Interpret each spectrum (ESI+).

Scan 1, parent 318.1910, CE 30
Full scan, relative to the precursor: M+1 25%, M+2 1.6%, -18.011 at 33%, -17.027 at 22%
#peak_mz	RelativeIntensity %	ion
69.0698	20	C5H9+
97.0647	70	C6H9O+
99.0438	100	C5H7O2+
101.0595	32	C5H9O2+
113.0596	40	C6H9O2+
115.0747	28	C6H11O2+
157.0858	32	C8H13O3+
-> Likely formula C15H24O6 ([M+NH4]+, ion C15H28NO6+). RT = 2.4 min

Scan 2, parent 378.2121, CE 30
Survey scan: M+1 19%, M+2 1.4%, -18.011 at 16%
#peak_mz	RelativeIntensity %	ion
55.0541	33	C4H7+
57.0334	57	C3H5O+
59.0491	30	C3H7O+
59.0603	18
71.0491	36	C4H7O+
74.0962	33
83.0489	19	C5H7O+
85.0647	33	C5H9O+
87.0440	18	C4H7O2+
88.1120	25
95.0854	25	C7H11+
97.0646	87	C6H9O+
99.0438	100	C5H7O2+
101.0596	45	C5H9O2+
109.1008	20	C8H13+
111.0802	27	C7H11O+
113.0595	47	C6H9O2+
115.0751	41	C6H11O2+
123.0803	39	C8H11O+
131.0701	28	C6H11O3+
141.0909	26	C8H13O2+
142.0985	20
-> Ion formula C17H32NO8+; adduct and structure open. RT = 2.4 min

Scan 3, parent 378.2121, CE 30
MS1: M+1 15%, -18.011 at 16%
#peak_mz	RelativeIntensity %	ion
57.0335	52	C3H5O+
71.0492	35	C4H7O+
73.0647	32	C4H9O+
74.0966	35
97.0647	100	C6H9O+
99.0439	84	C5H7O2+
99.0802	30	C6H11O+
101.0597	43	C5H9O2+
113.0601	37	C6H9O2+
123.0798	53	C8H11O+
131.0700	33	C6H11O3+
-> Ion formula C17H32NO8+; adduct and structure open. RT = 2.3 min

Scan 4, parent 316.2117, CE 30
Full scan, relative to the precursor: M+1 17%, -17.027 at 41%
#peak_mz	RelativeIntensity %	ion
102.0913	50	C5H12NO+
111.0440	64	C6H7O2+
111.0801	30	C7H11O+
123.1175	30	C9H15+
146.0443	27	C5H8NO4+
316.2116	100	precursor
-> Ion formula C16H30NO5+; adduct and structure open. RT = 2.4 min

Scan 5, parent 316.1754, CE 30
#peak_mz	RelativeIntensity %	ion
102.0908	79
111.0439	100	C6H7O2+
113.0593	59	C6H9O2+
126.8589	40
216.1233	59	C10H18NO4+
236.0985	49
-> Ion formula C15H26NO6+; adduct and structure open. RT = 2.3 min

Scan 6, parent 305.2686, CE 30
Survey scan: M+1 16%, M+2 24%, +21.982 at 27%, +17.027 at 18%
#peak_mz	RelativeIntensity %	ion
57.0699	45	C4H9+
71.0854	100	C5H11+
83.0854	40	C6H11+
85.1011	87	C6H13+
223.7594	30
-> Likely formula C17H36O4 ([M+H]+, ion C17H37O4+). RT = 2.4 min

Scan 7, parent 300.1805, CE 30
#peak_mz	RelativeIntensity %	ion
109.1009	100	C8H13+
137.0961	69	C9H13O+
165.1636	79	C12H21+
183.1791	40
-> Ion formula C15H26NO5+; adduct and structure open. RT = 2.3 min

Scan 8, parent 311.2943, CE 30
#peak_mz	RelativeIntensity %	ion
61.9274	62
97.1011	54	C7H13+
109.1008	100	C8H13+
113.0235	55
149.1335	90
151.1475	83	C11H19+
-> Ion formula C20H39O2+; adduct and structure open. RT = 2.3 min.
Possible structures for C20H38O2 [M+H]+ (probability): 41% oleyl acetate, CCCCCCCCC=CCCCCCCCCOC(C)=O | 59% not listed

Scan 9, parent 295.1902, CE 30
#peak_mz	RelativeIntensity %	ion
109.1008	65	C8H13+
123.0808	41	C8H11O+
123.1165	100	C9H15+
127.1115	20	C8H15O+
181.7946	20
-> Ion formula C17H27O4+; adduct and structure open. RT = 2.3 min

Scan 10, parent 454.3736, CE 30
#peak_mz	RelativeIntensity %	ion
57.0701	44	C4H9+
71.0854	79	C5H11+
83.0858	31	C6H11+
85.1011	100	C6H13+
88.1121	38
89.0596	54	C4H9O2+
133.0858	76	C6H13O3+
210.0892	28
-> Ion formula C23H52NO7+; adduct and structure open. Likely class: Organooxygen compounds. RT = 2.3 min

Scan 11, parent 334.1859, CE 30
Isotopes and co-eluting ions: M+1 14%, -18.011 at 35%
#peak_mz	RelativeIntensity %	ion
57.0335	26	C3H5O+
65.8863	23
97.0647	100	C6H9O+
99.0442	34	C5H7O2+
99.0797	27	C6H11O+
101.0597	63	C5H9O2+
109.0647	44	C7H9O+
111.0799	56	C7H11O+
113.0593	82	C6H9O2+
123.0799	25	C8H11O+
131.0708	36	C6H11O3+
-> Ion formula C15H28NO7+; adduct and structure open. RT = 2.3 min

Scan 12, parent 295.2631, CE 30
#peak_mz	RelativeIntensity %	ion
62.0602	29
97.0650	29	C6H9O+
109.1010	54	C8H13+
123.0794	39	C8H11O+
123.1167	100	C9H15+
149.1331	38	C11H17+
-> Ion formula C19H35O2+; adduct and structure open. RT = 2.4 min

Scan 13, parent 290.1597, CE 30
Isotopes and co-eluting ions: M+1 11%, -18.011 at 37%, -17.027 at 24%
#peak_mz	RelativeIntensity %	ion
101.0597	22	C5H9O2+
112.0291	15
123.1160	14	C9H15+
127.0755	39	C7H11O2+
139.1114	23	C9H15O+
169.0862	100	C9H13O3+
188.2056	14
227.1281	42	C12H19O4+ (CH5NO2 lost)
-> Ion formula C13H24NO6+; adduct and structure open. RT = 2.3 min

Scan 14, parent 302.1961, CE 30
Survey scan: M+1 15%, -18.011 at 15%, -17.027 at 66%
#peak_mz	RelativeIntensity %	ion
97.0646	85	C6H9O+
99.0442	100	C5H7O2+
113.0607	82
-> Ion formula C15H28NO5+; adduct and structure open. RT = 2.4 min

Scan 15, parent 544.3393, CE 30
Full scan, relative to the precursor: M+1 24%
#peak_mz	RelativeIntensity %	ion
86.0965	6	C5H12N+
88.1118	3
102.1276	7	C6H16N+
104.1067	59	C5H14NO+
124.9996	3
184.0519	4
184.0731	100	C5H15NO4P+
474.5261	2
526.3274	8	C28H49NO6P+ (H2O lost)
544.3416	12	precursor
-> Lipid: LPC 20:4 (C28H50NO7P, [M+H]+). RT = 2.3 min

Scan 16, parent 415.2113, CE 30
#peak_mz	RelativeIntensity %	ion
54.0786	6
88.1122	8
119.0854	100	C9H11+
123.0809	7	C8H11O+
263.0444	5
283.1197	6
412.2328	6
-> Ion formula C24H31O6+; adduct and structure open. RT = 2.3 min.
Possible structures (probability): 18% Schizandrin, COc1cc2c(c(OC)c1OC)-c1c(cc(OC)c(OC)c1OC)CC(C)(O)C(C)C2 as [M+H-H2O]+ | 7% Dimethyldibenzylidene sorbitol, Cc1ccc(C2OC3COC(c4ccc(C)c(C)c4)OC3C(C(O)CO)O2)cc1C as [M+H]+ | 75% not listed

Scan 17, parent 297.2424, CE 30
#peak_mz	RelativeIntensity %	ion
95.0861	100	C7H11+
109.1011	82	C8H13+
123.0804	79	C8H11O+
129.9576	67
151.1486	80	C11H19+
243.2119	71
-> Ion formula C18H33O3+; adduct and structure open. RT = 2.4 min

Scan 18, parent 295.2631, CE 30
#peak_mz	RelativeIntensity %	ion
95.0853	31	C7H11+
109.1011	59	C8H13+
123.0801	38	C8H11O+
123.1169	100	C9H15+
127.1120	38	C8H15O+
137.1323	24	C10H17+
243.1725	19
277.2170	24
290.7999	22
-> Ion formula C19H35O2+; adduct and structure open. RT = 2.3 min

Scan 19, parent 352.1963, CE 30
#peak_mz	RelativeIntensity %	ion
74.0962	100	C4H12N+
89.0599	33	C4H9O2+
97.0649	35	C6H9O+
131.0701	21	C6H11O3+
235.1680	25
254.1549	20
-> Ion formula C15H30NO8+; adduct and structure open. This ion alone may not settle the call. RT = 2.2 min

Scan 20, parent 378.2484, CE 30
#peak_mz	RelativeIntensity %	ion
57.0334	61	C3H5O+
85.0649	29	C5H9O+
97.0646	54	C6H9O+
99.0439	100	C5H7O2+
101.0596	36	C5H9O2+
111.0804	33	C7H11O+
113.0594	63	C6H9O2+
115.0755	31	C6H11O2+
131.0698	38	C6H11O3+
137.0964	28	C9H13O+
142.0992	31
-> Ion formula C18H36NO7+; adduct and structure open. RT = 2.3 min

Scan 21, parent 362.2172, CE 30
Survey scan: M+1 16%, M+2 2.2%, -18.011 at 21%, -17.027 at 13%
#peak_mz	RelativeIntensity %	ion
55.0542	18	C4H7+
57.0333	21	C3H5O+
59.0491	14	C3H7O+
69.0696	20	C5H9+
71.0490	16	C4H7O+
74.0963	18
85.0648	17	C5H9O+
88.1120	24
95.0855	20	C7H11+
97.0645	73	C6H9O+
99.0438	100	C5H7O2+
101.0595	43	C5H9O2+
104.9920	26
109.0647	14	C7H9O+
109.1010	19	C8H13+
111.0803	29	C7H11O+
113.0594	54	C6H9O2+
115.0752	33	C6H11O2+
123.0802	34	C8H11O+
131.0701	18	C6H11O3+
157.0857	23	C8H13O3+
169.0858	16	C9H13O3+
-> Ion formula C17H32NO7+; adduct and structure open. RT = 2.3 min

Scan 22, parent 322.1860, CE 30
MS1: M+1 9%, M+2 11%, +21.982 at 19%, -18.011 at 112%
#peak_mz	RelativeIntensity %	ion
57.0334	75	C3H5O+
71.0854	61	C5H11+
85.1006	62	C6H13+
97.0647	65	C6H9O+
99.0439	81	C5H7O2+
111.0803	100	C7H11O+
116.0490	57	C8H6N+
168.8081	65
261.2557	66
-> Ion formula probably C14H28NO7+. This ion alone may not settle the call. RT = 2.3 min

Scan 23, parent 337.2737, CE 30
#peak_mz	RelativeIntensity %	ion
109.1008	42	C8H13+
121.1009	57	C9H13+
123.0807	43	C8H11O+
337.2733	100	precursor
-> Ion formula C21H37O3+; adduct and structure open. RT = 2.4 min.
Possible structures for C21H36O3 [M+H]+ (probability): 18% Plakortone C, CCC=CC(CC)CC(C)CC1(CC)CC2(CC)OC(=O)CC2O1 | 82% not listed

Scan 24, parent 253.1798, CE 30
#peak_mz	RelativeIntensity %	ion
109.1014	69	C8H13+
113.0597	79	C6H9O2+
115.0754	94	C6H11O2+
123.0806	100	C8H11O+
195.0997	87
-> Ion formula C15H25O3+; adduct and structure open. RT = 2.4 min

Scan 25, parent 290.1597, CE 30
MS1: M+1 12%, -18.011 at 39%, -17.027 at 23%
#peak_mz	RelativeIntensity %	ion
59.9402	20
101.0589	21	C5H9O2+
102.8997	21
127.0751	40	C7H11O2+
139.0869	21
139.1122	19	C9H15O+
169.0860	100	C9H13O3+
227.1279	34	C12H19O4+ (CH5NO2 lost)
-> Ion formula C13H24NO6+; adduct and structure open. RT = 2.4 min

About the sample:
Species: Caenorhabditis elegans
Acquired on: Thermo Orbitrap ID-X Tribrid
Study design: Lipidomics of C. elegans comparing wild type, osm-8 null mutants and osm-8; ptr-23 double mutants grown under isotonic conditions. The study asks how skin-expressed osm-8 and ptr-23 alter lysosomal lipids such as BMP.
Run details: genotype: osm-8(dr170) mutant; method: positive mode lipidomics, C18; time: day 1 adult; material: whole worms (day 1 adults); medium: NGM plates with OP50, 51 mM NaCl
Dataset: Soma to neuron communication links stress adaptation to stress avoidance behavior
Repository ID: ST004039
